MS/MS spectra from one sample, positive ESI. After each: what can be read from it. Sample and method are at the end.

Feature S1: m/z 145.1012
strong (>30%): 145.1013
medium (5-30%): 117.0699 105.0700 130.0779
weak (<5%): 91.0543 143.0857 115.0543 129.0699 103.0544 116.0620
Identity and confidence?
Composition C11H13+; not identified further. It comes off at 962 s.
Peak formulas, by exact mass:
- m/z 145.1013 precursor
- m/z 130.0779 C10H10+•
- m/z 129.0699 C10H9+ (loss of CH4)
- m/z 117.0699 C9H9+ (loss of C2H4)
- m/z 115.0543 C9H7+ (loss of C2H6)
- m/z 105.0700 C8H9+ (loss of C3H4)
- m/z 103.0544 C8H7+ (loss of C3H6)
- m/z 91.0543 C7H7+ (loss of C4H6)

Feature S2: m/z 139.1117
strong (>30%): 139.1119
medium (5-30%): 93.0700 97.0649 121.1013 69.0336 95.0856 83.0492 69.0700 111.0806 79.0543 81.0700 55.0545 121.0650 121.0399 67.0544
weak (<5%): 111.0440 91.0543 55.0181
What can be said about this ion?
Composition C9H15O+; not identified further. It comes off at 968 s.
Peak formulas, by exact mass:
- m/z 139.1119 precursor
- m/z 121.1013 C9H13+ (loss of H2O)
- m/z 111.0806 C7H11O+ (loss of C2H4)
- m/z 97.0649 C6H9O+ (loss of C3H6)
- m/z 95.0856 C7H11+ (loss of C2H4O)
- m/z 93.0700 C7H9+ (loss of C2H6O)
- m/z 91.0543 C7H7+ (loss of C2H8O)
- m/z 83.0492 C5H7O+ (loss of C4H8)
- m/z 81.0700 C6H9+ (loss of C3H6O)
- m/z 79.0543 C6H7+ (loss of C3H8O)
- m/z 69.0700 C5H9+ (loss of C4H6O)
- m/z 69.0336 C4H5O+ (loss of C5H10)
- m/z 67.0544 C5H7+ (loss of C4H8O)
- m/z 55.0545 C4H7+ (loss of C5H8O)
- m/z 55.0181 C3H3O+ (loss of C6H12)

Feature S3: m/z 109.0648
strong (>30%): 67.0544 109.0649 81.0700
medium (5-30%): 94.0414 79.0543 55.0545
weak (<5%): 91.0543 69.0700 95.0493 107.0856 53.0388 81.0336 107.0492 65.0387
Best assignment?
Composition C7H9O+; not identified further. It comes off at 962 s.
Peak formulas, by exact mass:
- m/z 109.0649 precursor
- m/z 95.0493 C6H7O+ (loss of CH2)
- m/z 94.0414 C6H6O+•
- m/z 91.0543 C7H7+ (loss of H2O)
- m/z 81.0700 C6H9+ (loss of CO)
- m/z 79.0543 C6H7+ (loss of CH2O)
- m/z 67.0544 C5H7+ (loss of C2H2O)
- m/z 55.0545 C4H7+ (loss of C3H2O)

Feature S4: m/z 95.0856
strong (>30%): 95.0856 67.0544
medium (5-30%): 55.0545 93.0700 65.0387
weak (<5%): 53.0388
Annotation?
Composition C7H11+; not identified further. It comes off at 964 s.
Peak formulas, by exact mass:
- m/z 95.0856 precursor
- m/z 67.0544 C5H7+ (loss of C2H4)
- m/z 65.0387 C5H5+ (loss of C2H6)
- m/z 55.0545 C4H7+ (loss of C3H4)

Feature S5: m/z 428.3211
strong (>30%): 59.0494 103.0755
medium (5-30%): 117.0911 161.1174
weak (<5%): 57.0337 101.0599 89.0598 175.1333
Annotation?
Ion C20H46NO8+, likely [M+NH4]+ of C20H42O8; structure open. Class: Organooxygen compounds. It comes off at 968 s.
Possible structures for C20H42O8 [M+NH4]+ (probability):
- 0.13 CC(O)COC(C)COC(C)COC(C)COC(C)COC(C)COCCO (in silico)
- 0.04 CC(CO)OCC(C)OCC(C)OCC(C)OCC(C)OCC(C)OCCO (in silico)
- 0.83 other
Peak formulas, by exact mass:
- m/z 161.1174 C8H17O3+
- m/z 117.0911 C6H13O2+
- m/z 103.0755 C5H11O2+
- m/z 59.0494 C3H7O+

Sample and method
Mass spectrometer: Q Exactive HF
Preparation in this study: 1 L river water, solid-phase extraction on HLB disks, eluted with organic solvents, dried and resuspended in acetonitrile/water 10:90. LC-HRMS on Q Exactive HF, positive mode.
Method: LC-HRMS Q Exactive HF, positive mode
Setting: river, Luxembourg monitoring
Material: river surface water
Extract: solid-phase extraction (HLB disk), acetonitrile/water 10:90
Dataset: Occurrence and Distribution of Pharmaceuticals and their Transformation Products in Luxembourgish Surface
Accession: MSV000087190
